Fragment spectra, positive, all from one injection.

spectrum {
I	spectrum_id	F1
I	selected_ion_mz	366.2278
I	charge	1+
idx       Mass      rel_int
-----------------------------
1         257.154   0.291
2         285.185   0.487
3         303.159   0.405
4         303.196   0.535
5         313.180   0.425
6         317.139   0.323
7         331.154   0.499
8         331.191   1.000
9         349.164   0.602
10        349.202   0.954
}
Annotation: C20H32NO5+; most likely C20H28O5 as [M+NH4]+. No structure assigned. Elutes at 8.8 min.
Peak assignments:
- 257.154 C17H21O2+ (C3H11NO3 lost)
- 285.185 C19H25O2+ (CH7NO3 lost)
- 303.159 C18H23O4+ (C2H9NO lost)
- 303.196 C19H27O3+ (CH5NO2 lost)
- 313.180 C20H25O3+ (2 H2O + NH3 lost)
- 331.191 C20H27O4+ (H2O + NH3 lost)
- 349.202 C20H29O5+ (NH3 lost)

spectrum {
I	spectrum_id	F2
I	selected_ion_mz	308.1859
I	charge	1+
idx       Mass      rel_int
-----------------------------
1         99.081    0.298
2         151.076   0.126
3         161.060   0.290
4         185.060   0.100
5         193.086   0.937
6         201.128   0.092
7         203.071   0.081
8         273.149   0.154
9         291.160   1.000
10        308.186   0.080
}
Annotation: C17H26NO4+; most likely C17H22O4 as [M+NH4]+. No structure assigned. Elutes at 8.8 min.
Peak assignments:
- 99.081 C6H11O+
- 151.076 C9H11O2+ (C8H15NO2 lost)
- 161.060 C10H9O2+ (C7H17NO2 lost)
- 193.086 C11H13O3+ (C6H13NO lost)
- 201.128 C14H17O+ (C3H9NO3 lost)
- 273.149 C17H21O3+ (H2O + NH3 lost)
- 291.160 C17H23O4+ (NH3 lost)
- 308.186 C17H26NO4+ (precursor)

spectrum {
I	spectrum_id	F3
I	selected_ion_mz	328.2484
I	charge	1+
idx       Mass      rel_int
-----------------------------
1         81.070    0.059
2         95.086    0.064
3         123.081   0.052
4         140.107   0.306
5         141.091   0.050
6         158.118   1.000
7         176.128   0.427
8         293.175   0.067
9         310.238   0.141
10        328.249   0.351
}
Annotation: C18H33NO4, [M+H]+: CC(C)CC1NC(=O)CCCCCCCC(C)OC(=O)CC1O or an isomer (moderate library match). Elutes at 8.8 min.
Peak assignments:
- 123.081 C8H11O+
- 140.107 C8H14NO+ (C10H20O3 lost)
- 158.118 C8H16NO2+ (C10H18O2 lost)
- 176.128 C8H18NO3+ (C10H16O lost)
- 310.238 C18H32NO3+ (H2O lost)
- 328.249 C18H34NO4+ (precursor)

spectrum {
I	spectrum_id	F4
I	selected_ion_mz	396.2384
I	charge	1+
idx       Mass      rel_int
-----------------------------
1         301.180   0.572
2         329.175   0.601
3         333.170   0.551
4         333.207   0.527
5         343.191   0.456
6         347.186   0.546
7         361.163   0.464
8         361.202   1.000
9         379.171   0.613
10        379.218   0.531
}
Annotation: C21H34NO6+; most likely C21H30O6 as [M+NH4]+. No structure assigned. Elutes at 8.8 min.
Peak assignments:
- 301.180 C19H25O3+ (C2H9NO3 lost)
- 329.175 C20H25O4+ (CH9NO2 lost)
- 333.170 C19H25O5+ (C2H9NO lost)
- 333.207 C20H29O4+ (CH5NO2 lost)
- 343.191 C21H27O4+ (2 H2O + NH3 lost)
- 347.186 C20H27O5+ (CH7NO lost)
- 361.202 C21H29O5+ (H2O + NH3 lost)

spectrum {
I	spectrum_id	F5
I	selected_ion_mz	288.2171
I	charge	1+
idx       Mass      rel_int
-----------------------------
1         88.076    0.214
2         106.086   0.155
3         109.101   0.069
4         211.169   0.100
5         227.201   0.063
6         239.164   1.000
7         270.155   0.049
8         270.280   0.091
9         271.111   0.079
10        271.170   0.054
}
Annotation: Ion formula C15H30NO4+; adduct and structure open. Elutes at 8.8 min.
Peak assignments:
- 109.101 C8H13+ (C7H17NO4 lost)
- 211.169 C13H23O2+ (C2H7NO2 lost)
- 227.201 C14H27O2+ (CH3NO2 lost)
- 239.164 C14H23O3+ (CH7NO lost)

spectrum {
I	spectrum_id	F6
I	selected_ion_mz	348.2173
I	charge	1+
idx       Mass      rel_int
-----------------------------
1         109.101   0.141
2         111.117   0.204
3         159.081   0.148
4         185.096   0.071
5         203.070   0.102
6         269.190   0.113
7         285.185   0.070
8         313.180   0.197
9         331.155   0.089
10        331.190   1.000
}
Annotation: C20H30NO4+; most likely C20H26O4 as [M+NH4]+. No structure assigned. Elutes at 8.8 min.
Peak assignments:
- 109.101 C8H13+
- 111.117 C8H15+
- 159.081 C11H11O+ (C9H19NO3 lost)
- 185.096 C13H13O+ (C7H17NO3 lost)
- 203.070 C12H11O3+ (C8H19NO lost)
- 269.190 C19H25O+ (CH5NO3 lost)
- 285.185 C19H25O2+ (CH5NO2 lost)
- 313.180 C20H25O3+ (H2O + NH3 lost)
- 331.190 C20H27O4+ (NH3 lost)

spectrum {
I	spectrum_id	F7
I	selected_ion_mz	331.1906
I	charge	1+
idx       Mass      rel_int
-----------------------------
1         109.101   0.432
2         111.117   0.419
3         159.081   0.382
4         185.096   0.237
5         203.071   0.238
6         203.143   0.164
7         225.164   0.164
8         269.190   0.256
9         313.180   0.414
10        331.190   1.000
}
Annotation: Ion formula C20H27O4+; adduct and structure open. Elutes at 8.8 min.
Peak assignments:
- 109.101 C8H13+
- 111.117 C8H15+
- 159.081 C11H11O+ (C9H16O3 lost)
- 185.096 C13H13O+ (C7H14O3 lost)
- 203.071 C12H11O3+ (C8H16O lost)
- 203.143 C14H19O+ (C6H8O3 lost)
- 225.164 C17H21+ (C3H6O4 lost)
- 269.190 C19H25O+ (CH2O3 lost)
- 313.180 C20H25O3+ (H2O lost)
- 331.190 C20H27O4+ (precursor)

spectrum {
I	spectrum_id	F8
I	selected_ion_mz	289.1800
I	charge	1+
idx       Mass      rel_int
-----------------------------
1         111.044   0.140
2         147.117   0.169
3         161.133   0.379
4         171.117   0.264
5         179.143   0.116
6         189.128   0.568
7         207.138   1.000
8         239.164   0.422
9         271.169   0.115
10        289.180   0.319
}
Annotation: Ion formula C18H25O3+; adduct and structure open. Elutes at 8.9 min.
Peak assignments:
- 111.044 C6H7O2+ (C12H18O lost)
- 147.117 C11H15+ (C7H10O3 lost)
- 161.133 C12H17+ (C6H8O3 lost)
- 171.117 C13H15+ (C5H10O3 lost)
- 179.143 C12H19O+ (C6H6O2 lost)
- 189.128 C13H17O+ (C5H8O2 lost)
- 207.138 C13H19O2+ (C5H6O lost)
- 239.164 C14H23O3+ (C4H2 lost)
- 271.169 C18H23O2+ (H2O lost)
- 289.180 C18H25O3+ (precursor)

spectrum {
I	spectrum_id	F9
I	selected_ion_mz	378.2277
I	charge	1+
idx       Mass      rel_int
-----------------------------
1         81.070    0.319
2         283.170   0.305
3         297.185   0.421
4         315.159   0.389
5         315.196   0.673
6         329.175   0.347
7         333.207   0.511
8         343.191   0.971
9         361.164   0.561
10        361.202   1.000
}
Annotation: C21H32NO5+; most likely C21H28O5 as [M+NH4]+. No structure assigned. Elutes at 8.9 min.
Peak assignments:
- 81.070 C6H9+
- 283.170 C19H23O2+ (C2H9NO3 lost)
- 297.185 C20H25O2+ (CH7NO3 lost)
- 315.159 C19H23O4+ (C2H9NO lost)
- 315.196 C20H27O3+ (CH5NO2 lost)
- 329.175 C20H25O4+ (CH7NO lost)
- 333.207 C20H29O4+ (CH3NO lost)
- 343.191 C21H27O4+ (H2O + NH3 lost)
- 361.202 C21H29O5+ (NH3 lost)

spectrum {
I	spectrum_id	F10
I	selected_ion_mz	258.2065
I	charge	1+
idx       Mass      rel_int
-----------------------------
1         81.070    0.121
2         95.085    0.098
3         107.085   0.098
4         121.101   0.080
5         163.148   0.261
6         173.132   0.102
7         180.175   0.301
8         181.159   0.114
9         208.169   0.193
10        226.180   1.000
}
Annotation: Ion formula C14H28NO3+; adduct and structure open. Elutes at 8.9 min.
Peak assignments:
- 81.070 C6H9+ (C8H19NO3 lost)
- 95.085 C7H11+ (C7H17NO3 lost)
- 107.085 C8H11+ (C6H17NO3 lost)
- 121.101 C9H13+ (C5H15NO3 lost)
- 163.148 C12H19+ (C2H9NO3 lost)
- 173.132 C13H17+ (CH11NO3 lost)
- 180.175 C12H22N+ (C2H6O3 lost)
- 181.159 C12H21O+ (C2H7NO2 lost)
- 208.169 C13H22NO+ (CH6O2 lost)
- 226.180 C13H24NO2+ (CH4O lost)

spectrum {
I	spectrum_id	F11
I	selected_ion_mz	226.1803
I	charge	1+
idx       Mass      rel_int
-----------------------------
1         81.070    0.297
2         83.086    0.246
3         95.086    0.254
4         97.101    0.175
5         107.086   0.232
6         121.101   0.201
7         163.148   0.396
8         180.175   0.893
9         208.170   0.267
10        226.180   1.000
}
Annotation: Level 3: related to the [M+H-H2O]+ ion of Brassylic acid, O=C(O)CCCCCCCCCCCC(=O)O, with +HN -O (-0.9840 Da). That gives C13H24NO2+. Likely change: O replaced by NH (such as acid to amide). The scaffold is a hypothesis. Co-elutes with F10, which gives this ion as a fragment: possibly formed in the source. Elutes at 8.9 min.
Peak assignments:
- 81.070 C6H9+ (C7H15NO2 lost)
- 83.086 C6H11+ (C7H13NO2 lost)
- 95.086 C7H11+ (C6H13NO2 lost)
- 97.101 C7H13+ (C6H11NO2 lost)
- 107.086 C8H11+ (C5H13NO2 lost)
- 121.101 C9H13+ (C4H11NO2 lost)
- 163.148 C12H19+ (CH5NO2 lost)
- 180.175 C12H22N+ (CH2O2 lost)
- 208.170 C13H22NO+ (H2O lost)
- 226.180 C13H24NO2+ (precursor)

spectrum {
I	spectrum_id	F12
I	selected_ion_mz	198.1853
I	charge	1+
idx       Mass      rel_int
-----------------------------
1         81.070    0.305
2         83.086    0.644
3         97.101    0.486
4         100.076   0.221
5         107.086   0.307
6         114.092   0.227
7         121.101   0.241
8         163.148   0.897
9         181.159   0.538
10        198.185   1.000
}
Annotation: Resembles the [M+H-H2O]+ spectrum of 3-hydroxylauric acid (CCCCCCCCCC(O)CC(=O)O, m/z 199.1693); the precursor differs by +HN -O. That gives C12H24NO+. Reads as O replaced by NH (such as acid to amide). Elutes at 8.9 min.
Peak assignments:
- 81.070 C6H9+ (C6H15NO lost)
- 83.086 C6H11+ (C6H13NO lost)
- 97.101 C7H13+ (C5H11NO lost)
- 100.076 C5H10NO+ (C7H14 lost)
- 107.086 C8H11+ (C4H13NO lost)
- 114.092 C6H12NO+ (C6H12 lost)
- 121.101 C9H13+ (C3H11NO lost)
- 163.148 C12H19+ (H2O + NH3 lost)
- 181.159 C12H21O+ (NH3 lost)
- 198.185 C12H24NO+ (precursor)

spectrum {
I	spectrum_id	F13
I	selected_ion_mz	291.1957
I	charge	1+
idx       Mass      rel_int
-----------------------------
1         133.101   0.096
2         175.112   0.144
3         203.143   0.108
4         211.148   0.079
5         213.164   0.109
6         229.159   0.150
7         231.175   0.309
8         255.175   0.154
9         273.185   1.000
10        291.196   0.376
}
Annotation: C18H27O3+; most likely C18H26O3 as [M+H]+. No structure assigned. Elutes at 9.0 min.
Peak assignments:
- 133.101 C10H13+ (C8H14O3 lost)
- 175.112 C12H15O+ (C6H12O2 lost)
- 203.143 C14H19O+ (C4H8O2 lost)
- 211.148 C16H19+ (C2H8O3 lost)
- 213.164 C16H21+ (C2H6O3 lost)
- 229.159 C16H21O+ (C2H6O2 lost)
- 231.175 C16H23O+ (C2H4O2 lost)
- 255.175 C18H23O+ (2 H2O lost)
- 273.185 C18H25O2+ (H2O lost)
- 291.196 C18H27O3+ (precursor)

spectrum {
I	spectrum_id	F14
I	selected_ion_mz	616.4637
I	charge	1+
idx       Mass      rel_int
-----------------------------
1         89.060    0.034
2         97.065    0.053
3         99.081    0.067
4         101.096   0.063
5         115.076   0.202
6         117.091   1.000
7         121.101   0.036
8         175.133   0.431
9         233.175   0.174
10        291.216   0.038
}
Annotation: PPG (10), CC(O)COC(C)COC(C)COC(C)COC(C)COC(C)COC(C)COC(C)COC(C)COC(C)CO or a close isomer (C30H62O11, [M+NH4]+). Likely class: Organooxygen compounds. Elutes at 9.0 min.
Peak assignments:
- 97.065 C6H9O+
- 99.081 C6H11O+
- 101.096 C6H13O+
- 115.076 C6H11O2+
- 117.091 C6H13O2+
- 175.133 C9H19O3+
- 233.175 C12H25O4+
Possible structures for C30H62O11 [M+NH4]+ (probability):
- PPG (10), CC(O)COC(C)COC(C)COC(C)COC(C)COC(C)COC(C)COC(C)COC(C)COC(C)CO (0.47)
- CC(O)COC(C)COC(C)COC(C)COC(C)COCC(C)OCC(C)OCC(C)OCC(C)OCC(C)O (0.10)
- something else (0.43)

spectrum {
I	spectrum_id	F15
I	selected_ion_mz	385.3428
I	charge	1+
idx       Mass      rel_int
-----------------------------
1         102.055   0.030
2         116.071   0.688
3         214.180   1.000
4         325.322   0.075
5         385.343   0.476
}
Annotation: C22H45N2O3+; most likely C22H44N2O3 as [M+H]+. No structure assigned. Likely class: Organonitrogen compounds. Elutes at 9.0 min.
Peak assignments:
- 116.071 C5H10NO2+
- 214.180 C12H24NO2+ (C10H21NO lost)
- 325.322 C20H41N2O+ (C2H4O2 lost)
- 385.343 C22H45N2O3+ (precursor)

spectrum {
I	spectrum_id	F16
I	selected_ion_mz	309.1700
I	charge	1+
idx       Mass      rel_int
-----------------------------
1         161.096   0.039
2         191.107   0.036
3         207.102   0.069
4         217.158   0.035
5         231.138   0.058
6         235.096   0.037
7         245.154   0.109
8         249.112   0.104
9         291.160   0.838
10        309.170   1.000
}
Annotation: C17H25O5+; most likely C17H24O5 as [M+H]+. No structure assigned. Elutes at 9.1 min.
Peak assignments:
- 161.096 C11H13O+ (C6H12O4 lost)
- 191.107 C12H15O2+ (C5H10O3 lost)
- 207.102 C12H15O3+ (C5H10O2 lost)
- 217.158 C15H21O+ (C2H4O4 lost)
- 231.138 C15H19O2+ (C2H6O3 lost)
- 235.096 C13H15O4+ (C4H10O lost)
- 245.154 C16H21O2+ (CH2O2 + H2O lost)
- 249.112 C14H17O4+ (C3H8O lost)
- 291.160 C17H23O4+ (H2O lost)
- 309.170 C17H25O5+ (precursor)

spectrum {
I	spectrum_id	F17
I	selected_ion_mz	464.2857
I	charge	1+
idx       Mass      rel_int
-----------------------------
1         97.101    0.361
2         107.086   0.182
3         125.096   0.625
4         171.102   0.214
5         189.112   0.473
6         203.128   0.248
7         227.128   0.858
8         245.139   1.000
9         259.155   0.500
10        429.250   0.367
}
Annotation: C22H42NO9+; most likely C22H38O9 as [M+NH4]+. No structure assigned. Elutes at 9.1 min.
Peak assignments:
- 97.101 C7H13+
- 107.086 C8H11+
- 125.096 C8H13O+
- 171.102 C9H15O3+
- 189.112 C9H17O4+
- 203.128 C10H19O4+
- 227.128 C12H19O4+
- 245.139 C12H21O5+
- 259.155 C13H23O5+
Possible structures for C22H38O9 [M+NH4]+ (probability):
- COC(=O)CCCCCCCC(=O)OCC(O)COC(=O)CCCCCCCC(=O)O (in silico) (0.05)
- COC(=O)CCCCCCCC(=O)OC(CO)COC(=O)CCCCCCCC(=O)O (in silico) (0.04)
- COC(=O)CCCCCCCC(=O)OCC(CO)OC(=O)CCCCCCCC(=O)O (in silico) (0.04)
- something else (0.87)

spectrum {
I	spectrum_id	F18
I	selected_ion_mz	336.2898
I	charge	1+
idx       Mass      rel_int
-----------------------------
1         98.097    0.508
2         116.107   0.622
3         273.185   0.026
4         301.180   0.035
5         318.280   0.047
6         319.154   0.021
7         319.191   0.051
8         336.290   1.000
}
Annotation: C21H38NO2+; most likely C21H37NO2 as [M+H]+. No structure assigned. Elutes at 9.1 min.
Peak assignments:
- 98.097 C6H12N+
- 116.107 C6H14NO+
- 318.280 C21H36NO+ (H2O lost)
- 336.290 C21H38NO2+ (precursor)

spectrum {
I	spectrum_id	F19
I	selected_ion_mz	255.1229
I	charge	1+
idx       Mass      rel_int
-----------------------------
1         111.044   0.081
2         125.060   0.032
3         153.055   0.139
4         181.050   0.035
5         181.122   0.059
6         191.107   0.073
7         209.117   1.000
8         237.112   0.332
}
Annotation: Ion formula C13H19O5+; adduct and structure open. Elutes at 9.1 min.
Peak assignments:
- 111.044 C6H7O2+ (C7H12O3 lost)
- 153.055 C8H9O3+ (C5H10O2 lost)
- 181.122 C11H17O2+ (C2H2O3 lost)
- 191.107 C12H15O2+ (CH2O2 + H2O lost)
- 209.117 C12H17O3+ (CH2O2 lost)
- 237.112 C13H17O4+ (H2O lost)

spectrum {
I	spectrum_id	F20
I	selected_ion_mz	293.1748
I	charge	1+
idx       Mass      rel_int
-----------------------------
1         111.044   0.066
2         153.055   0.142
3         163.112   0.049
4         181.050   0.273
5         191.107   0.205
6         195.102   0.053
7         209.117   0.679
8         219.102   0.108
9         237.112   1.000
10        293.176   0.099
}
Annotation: Ion formula C17H25O4+; adduct and structure open. Elutes at 9.2 min.
Peak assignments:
- 111.044 C6H7O2+ (C11H18O2 lost)
- 153.055 C8H9O3+ (C9H16O lost)
- 163.112 C11H15O+ (C6H10O3 lost)
- 181.050 C9H9O4+ (C8H16 lost)
- 191.107 C12H15O2+ (C5H10O2 lost)
- 195.102 C11H15O3+ (C6H10O lost)
- 209.117 C12H17O3+ (C5H8O lost)
- 219.102 C13H15O3+ (C4H10O lost)
- 237.112 C13H17O4+ (C4H8 lost)
- 293.176 C17H25O4+ (precursor)

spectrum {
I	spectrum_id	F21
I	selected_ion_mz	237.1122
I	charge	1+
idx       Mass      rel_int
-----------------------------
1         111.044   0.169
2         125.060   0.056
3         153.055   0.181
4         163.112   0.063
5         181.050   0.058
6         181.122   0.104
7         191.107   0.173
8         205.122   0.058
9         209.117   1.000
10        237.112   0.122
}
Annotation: Ion formula C13H17O4+; adduct and structure open. Elutes at 9.2 min.
Peak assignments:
- 111.044 C6H7O2+ (C7H10O2 lost)
- 125.060 C7H9O2+ (C6H8O2 lost)
- 153.055 C8H9O3+ (C5H8O lost)
- 163.112 C11H15O+ (C2H2O3 lost)
- 181.050 C9H9O4+ (C4H8 lost)
- 181.122 C11H17O2+ (C2O2 lost)
- 191.107 C12H15O2+ (CH2O2 lost)
- 209.117 C12H17O3+ (CO lost)
- 237.112 C13H17O4+ (precursor)

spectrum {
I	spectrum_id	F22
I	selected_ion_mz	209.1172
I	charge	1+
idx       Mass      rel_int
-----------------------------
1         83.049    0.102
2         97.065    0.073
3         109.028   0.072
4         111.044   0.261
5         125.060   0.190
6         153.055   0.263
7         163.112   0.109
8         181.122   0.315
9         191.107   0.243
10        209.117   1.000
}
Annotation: Ion formula C12H17O3+; adduct and structure open. Elutes at 9.2 min.
Peak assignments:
- 83.049 C5H7O+ (C7H10O2 lost)
- 97.065 C6H9O+ (C6H8O2 lost)
- 109.028 C6H5O2+ (C6H12O lost)
- 111.044 C6H7O2+ (C6H10O lost)
- 125.060 C7H9O2+ (C5H8O lost)
- 153.055 C8H9O3+ (C4H8 lost)
- 163.112 C11H15O+ (CH2O2 lost)
- 181.122 C11H17O2+ (CO lost)
- 191.107 C12H15O2+ (H2O lost)
- 209.117 C12H17O3+ (precursor)

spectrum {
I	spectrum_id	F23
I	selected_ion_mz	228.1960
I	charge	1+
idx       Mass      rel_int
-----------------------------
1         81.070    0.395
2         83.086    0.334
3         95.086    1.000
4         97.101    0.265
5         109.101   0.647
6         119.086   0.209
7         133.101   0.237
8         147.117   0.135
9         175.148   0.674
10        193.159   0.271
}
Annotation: Ion formula C13H26NO2+; adduct and structure open. Likely class: Fatty Acyls. Elutes at 9.2 min.
Peak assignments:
- 81.070 C6H9+ (C7H17NO2 lost)
- 83.086 C6H11+ (C7H15NO2 lost)
- 95.086 C7H11+ (C6H15NO2 lost)
- 97.101 C7H13+ (C6H13NO2 lost)
- 109.101 C8H13+ (C5H13NO2 lost)
- 119.086 C9H11+ (C4H15NO2 lost)
- 133.101 C10H13+ (C3H13NO2 lost)
- 147.117 C11H15+ (C2H11NO2 lost)
- 175.148 C13H19+ (2 H2O + NH3 lost)
- 193.159 C13H21O+ (H2O + NH3 lost)

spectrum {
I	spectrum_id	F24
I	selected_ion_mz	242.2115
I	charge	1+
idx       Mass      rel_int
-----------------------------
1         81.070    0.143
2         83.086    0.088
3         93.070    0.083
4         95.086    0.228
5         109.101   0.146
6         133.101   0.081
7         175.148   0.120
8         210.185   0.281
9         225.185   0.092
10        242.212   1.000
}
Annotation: Ion formula C14H28NO2+; adduct and structure open. Elutes at 9.2 min.
Peak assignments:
- 81.070 C6H9+ (C8H19NO2 lost)
- 83.086 C6H11+ (C8H17NO2 lost)
- 93.070 C7H9+ (C7H19NO2 lost)
- 95.086 C7H11+ (C7H17NO2 lost)
- 109.101 C8H13+ (C6H15NO2 lost)
- 133.101 C10H13+ (C4H15NO2 lost)
- 175.148 C13H19+ (CH9NO2 lost)
- 210.185 C13H24NO+ (CH4O lost)
- 225.185 C14H25O2+ (NH3 lost)
- 242.212 C14H28NO2+ (precursor)

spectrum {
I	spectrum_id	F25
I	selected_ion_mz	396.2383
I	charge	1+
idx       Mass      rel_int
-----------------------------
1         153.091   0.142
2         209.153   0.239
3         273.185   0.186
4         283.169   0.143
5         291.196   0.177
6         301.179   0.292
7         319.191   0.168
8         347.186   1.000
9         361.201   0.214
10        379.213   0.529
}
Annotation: C21H34NO6+; most likely C21H30O6 as [M+NH4]+. No structure assigned. Elutes at 9.2 min.
Peak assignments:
- 153.091 C9H13O2+
- 209.153 C13H21O2+ (C8H13NO4 lost)
- 273.185 C18H25O2+ (C3H9NO4 lost)
- 283.169 C19H23O2+ (C2H11NO4 lost)
- 291.196 C18H27O3+ (C3H7NO3 lost)
- 301.179 C19H25O3+ (C2H9NO3 lost)
- 319.191 C19H27O4+ (C2H7NO2 lost)
- 347.186 C20H27O5+ (CH7NO lost)
- 361.201 C21H29O5+ (H2O + NH3 lost)

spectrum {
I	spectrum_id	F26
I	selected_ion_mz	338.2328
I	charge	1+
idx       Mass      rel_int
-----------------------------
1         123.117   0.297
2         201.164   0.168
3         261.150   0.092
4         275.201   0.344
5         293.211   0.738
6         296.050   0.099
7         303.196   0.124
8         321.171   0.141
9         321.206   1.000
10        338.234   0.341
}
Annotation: C19H32NO4+; most likely C19H28O4 as [M+NH4]+. No structure assigned. Elutes at 9.2 min.
Peak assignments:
- 123.117 C9H15+
- 201.164 C15H21+ (C4H11NO4 lost)
- 275.201 C18H27O2+ (CH5NO2 lost)
- 293.211 C18H29O3+ (CH3NO lost)
- 303.196 C19H27O3+ (H2O + NH3 lost)
- 321.206 C19H29O4+ (NH3 lost)
- 338.234 C19H32NO4+ (precursor)

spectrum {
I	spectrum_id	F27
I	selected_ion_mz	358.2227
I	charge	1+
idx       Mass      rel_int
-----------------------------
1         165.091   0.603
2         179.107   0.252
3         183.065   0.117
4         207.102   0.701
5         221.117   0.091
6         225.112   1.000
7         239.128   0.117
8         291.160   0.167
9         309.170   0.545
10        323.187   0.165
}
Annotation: C18H32NO6+; most likely C18H28O6 as [M+NH4]+. No structure assigned. Elutes at 9.3 min.
Peak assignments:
- 165.091 C10H13O2+ (C8H19NO4 lost)
- 179.107 C11H15O2+ (C7H17NO4 lost)
- 183.065 C9H11O4+ (C9H21NO2 lost)
- 225.112 C12H17O4+ (C6H15NO2 lost)
- 239.128 C13H19O4+ (C5H13NO2 lost)
- 291.160 C17H23O4+ (CH9NO2 lost)
- 309.170 C17H25O5+ (CH7NO lost)

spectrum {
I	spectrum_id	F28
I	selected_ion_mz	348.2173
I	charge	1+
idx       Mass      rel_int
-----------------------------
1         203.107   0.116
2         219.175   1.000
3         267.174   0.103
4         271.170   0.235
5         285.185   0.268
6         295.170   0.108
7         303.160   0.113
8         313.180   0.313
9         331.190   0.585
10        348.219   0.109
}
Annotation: Ion formula C20H30NO4+; adduct and structure open. Elutes at 9.3 min.
Peak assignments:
- 203.107 C13H15O2+ (C7H15NO2 lost)
- 219.175 C15H23O+ (C5H7NO3 lost)
- 267.174 C19H23O+ (CH7NO3 lost)
- 271.170 C18H23O2+ (C2H7NO2 lost)
- 285.185 C19H25O2+ (CH5NO2 lost)
- 295.170 C20H23O2+ (2 H2O + NH3 lost)
- 303.160 C18H23O4+ (C2H7N lost)
- 313.180 C20H25O3+ (H2O + NH3 lost)
- 331.190 C20H27O4+ (NH3 lost)
- 348.219 C20H30NO4+ (precursor)

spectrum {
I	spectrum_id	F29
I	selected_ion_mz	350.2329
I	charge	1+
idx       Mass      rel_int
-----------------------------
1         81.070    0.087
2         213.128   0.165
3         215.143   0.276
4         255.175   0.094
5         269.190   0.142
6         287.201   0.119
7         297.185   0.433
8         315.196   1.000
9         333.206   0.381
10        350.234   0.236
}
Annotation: Ion formula C20H32NO4+; adduct and structure open. Elutes at 9.4 min.
Peak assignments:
- 81.070 C6H9+
- 215.143 C15H19O+ (C5H13NO3 lost)
- 255.175 C18H23O+ (C2H9NO3 lost)
- 269.190 C19H25O+ (CH7NO3 lost)
- 287.201 C19H27O2+ (CH5NO2 lost)
- 297.185 C20H25O2+ (2 H2O + NH3 lost)
- 315.196 C20H27O3+ (H2O + NH3 lost)
- 333.206 C20H29O4+ (NH3 lost)
- 350.234 C20H32NO4+ (precursor)

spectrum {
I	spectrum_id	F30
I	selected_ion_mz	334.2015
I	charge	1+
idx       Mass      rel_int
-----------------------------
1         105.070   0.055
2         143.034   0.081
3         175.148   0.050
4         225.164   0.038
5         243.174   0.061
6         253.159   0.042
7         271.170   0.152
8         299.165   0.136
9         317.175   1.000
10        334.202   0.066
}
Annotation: C19H28NO4+; most likely C19H24O4 as [M+NH4]+. No structure assigned. Elutes at 9.4 min.
Peak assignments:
- 105.070 C8H9+
- 143.034 C6H7O4+ (C13H21N lost)
- 175.148 C13H19+ (C6H9NO4 lost)
- 243.174 C17H23O+ (C2H5NO3 lost)
- 253.159 C18H21O+ (CH7NO3 lost)
- 271.170 C18H23O2+ (CH5NO2 lost)
- 299.165 C19H23O3+ (H2O + NH3 lost)
- 317.175 C19H25O4+ (NH3 lost)
- 334.202 C19H28NO4+ (precursor)

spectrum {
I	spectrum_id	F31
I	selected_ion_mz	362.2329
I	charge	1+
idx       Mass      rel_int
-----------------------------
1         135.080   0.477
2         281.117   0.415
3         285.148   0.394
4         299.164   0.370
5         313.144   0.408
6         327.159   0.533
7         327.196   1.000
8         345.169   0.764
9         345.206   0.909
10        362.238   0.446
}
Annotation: C21H32NO4+; most likely C21H28O4 as [M+NH4]+. No structure assigned. Elutes at 9.4 min.
Peak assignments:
- 135.080 C9H11O+
- 285.148 C18H21O3+ (C3H11NO lost)
- 299.164 C19H23O3+ (C2H9NO lost)
- 327.196 C21H27O3+ (H2O + NH3 lost)
- 345.206 C21H29O4+ (NH3 lost)

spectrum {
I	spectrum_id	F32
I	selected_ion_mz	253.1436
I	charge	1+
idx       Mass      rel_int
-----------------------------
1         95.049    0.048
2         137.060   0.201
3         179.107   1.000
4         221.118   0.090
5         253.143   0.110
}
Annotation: C14H21O4+; most likely C14H20O4 as [M+H]+. No structure assigned. Elutes at 9.5 min.
Peak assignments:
- 95.049 C6H7O+ (C8H14O3 lost)
- 137.060 C8H9O2+ (C6H12O2 lost)
- 179.107 C11H15O2+ (C3H6O2 lost)
- 221.118 C13H17O3+ (CH4O lost)
- 253.143 C14H21O4+ (precursor)

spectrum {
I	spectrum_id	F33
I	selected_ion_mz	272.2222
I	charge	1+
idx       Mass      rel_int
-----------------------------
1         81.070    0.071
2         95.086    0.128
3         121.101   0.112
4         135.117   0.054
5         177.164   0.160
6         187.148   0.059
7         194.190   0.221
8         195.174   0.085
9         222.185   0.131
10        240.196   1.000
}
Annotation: Ion formula C15H30NO3+; adduct and structure open. Elutes at 9.5 min.
Peak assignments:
- 81.070 C6H9+ (C9H21NO3 lost)
- 95.086 C7H11+ (C8H19NO3 lost)
- 121.101 C9H13+ (C6H17NO3 lost)
- 135.117 C10H15+ (C5H15NO3 lost)
- 177.164 C13H21+ (C2H9NO3 lost)
- 187.148 C14H19+ (CH11NO3 lost)
- 194.190 C13H24N+ (C2H6O3 lost)
- 195.174 C13H23O+ (C2H7NO2 lost)
- 222.185 C14H24NO+ (CH6O2 lost)
- 240.196 C14H26NO2+ (CH4O lost)

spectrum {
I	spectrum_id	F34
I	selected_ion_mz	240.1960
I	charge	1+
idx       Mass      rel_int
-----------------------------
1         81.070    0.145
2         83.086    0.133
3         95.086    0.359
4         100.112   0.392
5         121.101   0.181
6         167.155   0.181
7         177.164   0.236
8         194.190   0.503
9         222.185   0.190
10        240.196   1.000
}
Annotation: Ion formula C14H26NO2+; adduct and structure open. Co-elutes with F33, which gives this ion as a fragment: possibly formed in the source. Elutes at 9.5 min.
Peak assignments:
- 81.070 C6H9+ (C8H17NO2 lost)
- 83.086 C6H11+ (C8H15NO2 lost)
- 95.086 C7H11+ (C7H15NO2 lost)
- 100.112 C6H14N+ (C8H12O2 lost)
- 121.101 C9H13+ (C5H13NO2 lost)
- 177.164 C13H21+ (CH5NO2 lost)
- 194.190 C13H24N+ (CH2O2 lost)
- 222.185 C14H24NO+ (H2O lost)
- 240.196 C14H26NO2+ (precursor)

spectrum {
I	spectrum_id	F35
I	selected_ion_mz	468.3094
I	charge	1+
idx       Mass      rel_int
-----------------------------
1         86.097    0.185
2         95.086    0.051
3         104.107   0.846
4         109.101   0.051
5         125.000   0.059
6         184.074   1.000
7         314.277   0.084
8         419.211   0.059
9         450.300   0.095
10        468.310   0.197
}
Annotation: Fragments are those of a lysophosphatidylcholine. Mass fits LPC 14:0, C22H46NO7P, as [M+H]+. Elutes at 9.5 min.
Peak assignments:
- 86.097 C5H12N+
- 95.086 C7H11+
- 104.107 C5H14NO+
- 109.101 C8H13+
- 125.000 C2H6O4P+
- 184.074 C5H15NO4P+
- 468.310 C22H47NO7P+ (precursor)

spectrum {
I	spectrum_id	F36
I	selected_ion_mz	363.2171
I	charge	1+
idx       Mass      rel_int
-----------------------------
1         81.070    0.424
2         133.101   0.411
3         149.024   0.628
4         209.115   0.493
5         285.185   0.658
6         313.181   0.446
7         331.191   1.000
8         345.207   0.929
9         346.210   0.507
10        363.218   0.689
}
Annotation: C21H31O5+; most likely C21H30O5 as [M+H]+. No structure assigned. Elutes at 9.5 min.
Peak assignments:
- 81.070 C6H9+
- 133.101 C10H13+
- 149.024 C8H5O3+
- 285.185 C19H25O2+ (C2H6O3 lost)
- 313.181 C20H25O3+ (CH6O2 lost)
- 331.191 C20H27O4+ (CH4O lost)
- 345.207 C21H29O4+ (H2O lost)
- 363.218 C21H31O5+ (precursor)
Possible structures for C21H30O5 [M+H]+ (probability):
- ludongnin G, COC1OCC2(C)CCCC3(COC(=O)C45CC(CCC43)C(C)C5=O)C12 (0.30)
- C=C1C2CCC3C(C2)(C(=O)OC2CCC(C)(C)C4C(OC)OCC243)C1O (0.10)
- COC1C=C(CCC2(C)C(C)CCC3(C)C(C(=O)O)=CCCC32)C(=O)O1 (0.04)
- COC1CCC(C)C2CC(=O)C3(C=O)C(CC(=O)O)C(C)=CCC3C12C (0.04)
- something else (0.52)

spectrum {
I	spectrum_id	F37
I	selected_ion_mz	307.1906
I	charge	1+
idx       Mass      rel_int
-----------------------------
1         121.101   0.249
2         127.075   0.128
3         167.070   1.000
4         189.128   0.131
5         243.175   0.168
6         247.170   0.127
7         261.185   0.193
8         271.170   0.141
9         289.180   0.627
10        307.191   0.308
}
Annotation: Ion formula C18H27O4+; adduct and structure open. Elutes at 9.5 min.
Peak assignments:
- 121.101 C9H13+ (C9H14O4 lost)
- 127.075 C7H11O2+ (C11H16O2 lost)
- 167.070 C9H11O3+ (C9H16O lost)
- 189.128 C13H17O+ (C5H10O3 lost)
- 243.175 C17H23O+ (CH2O2 + H2O lost)
- 247.170 C16H23O2+ (C2H4O2 lost)
- 261.185 C17H25O2+ (CH2O2 lost)
- 271.170 C18H23O2+ (2 H2O lost)
- 289.180 C18H25O3+ (H2O lost)
- 307.191 C18H27O4+ (precursor)

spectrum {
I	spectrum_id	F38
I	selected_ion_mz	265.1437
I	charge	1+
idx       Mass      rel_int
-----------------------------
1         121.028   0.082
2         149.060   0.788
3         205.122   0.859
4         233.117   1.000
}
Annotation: Ion formula C15H21O4+; adduct and structure open. Elutes at 9.6 min.
Peak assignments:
- 121.028 C7H5O2+ (C8H16O2 lost)
- 149.060 C9H9O2+ (C6H12O2 lost)
- 205.122 C13H17O2+ (C2H4O2 lost)
- 233.117 C14H17O3+ (CH4O lost)

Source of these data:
Source given for the study: Ocean Environmental Samples
Acquired on: Q Exactive
Run details: method: Q Exactive LC-MS
Title: 220420 PlumesBlooms EnvMetabOrbi
